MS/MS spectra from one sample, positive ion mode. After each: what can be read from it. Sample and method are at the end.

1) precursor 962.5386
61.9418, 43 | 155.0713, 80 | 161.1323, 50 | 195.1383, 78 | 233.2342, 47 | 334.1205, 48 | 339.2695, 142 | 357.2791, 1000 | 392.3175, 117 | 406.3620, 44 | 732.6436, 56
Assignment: Unassigned. Retention 4.2 min.

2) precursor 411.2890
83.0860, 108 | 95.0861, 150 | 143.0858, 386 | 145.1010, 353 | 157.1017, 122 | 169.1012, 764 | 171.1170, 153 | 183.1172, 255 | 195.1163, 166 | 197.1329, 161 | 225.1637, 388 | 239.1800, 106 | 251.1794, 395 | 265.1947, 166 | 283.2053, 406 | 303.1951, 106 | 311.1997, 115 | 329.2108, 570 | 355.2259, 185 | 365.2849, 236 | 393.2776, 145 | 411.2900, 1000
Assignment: Ion formula C27H39O3+; adduct and structure open. Class: Steroids and steroid derivatives. Confidence 0.99. Retention 4.2 min.
Assigned peaks: 411.2900 C27H39O3+ (precursor) | 365.2849 C26H37O+ (loss of CH2O2) | 329.2108 C21H29O3+ (loss of C6H10) | 303.1951 C19H27O3+ (loss of C8H12) | 283.2053 C20H27O+ (loss of C7H12O2) | 265.1947 C20H25+ (loss of C7H14O3) | 251.1794 C19H23+ (loss of C8H16O3) | 239.1800 C18H23+ (loss of C9H16O3) | 225.1637 C17H21+ (loss of C10H18O3) | 197.1329 C15H17+ | 195.1163 C15H15+ | 183.1172 C14H15+ | 171.1170 C13H15+ | 169.1012 C13H13+ | 157.1017 C12H13+ | 145.1010 C11H13+ | 143.0858 C11H11+ | 95.0861 C7H11+ | 83.0860 C6H11+

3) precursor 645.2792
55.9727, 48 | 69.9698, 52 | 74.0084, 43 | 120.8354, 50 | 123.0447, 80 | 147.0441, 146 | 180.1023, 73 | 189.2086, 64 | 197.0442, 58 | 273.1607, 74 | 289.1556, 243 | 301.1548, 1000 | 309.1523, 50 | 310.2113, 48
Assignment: Unknown. Retention 4.2 min.

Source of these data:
Organism: Homo sapiens
Acquired on: Q Exactive
Study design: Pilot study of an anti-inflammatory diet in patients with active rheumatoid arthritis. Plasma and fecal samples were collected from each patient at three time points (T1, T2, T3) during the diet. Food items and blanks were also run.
Treatment: anti-inflammatory diet
Extract: methanol-water (1:1)
Material: feces
Time: visit T1
Method: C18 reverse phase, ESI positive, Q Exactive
Clinical group: rheumatoid arthritis
Data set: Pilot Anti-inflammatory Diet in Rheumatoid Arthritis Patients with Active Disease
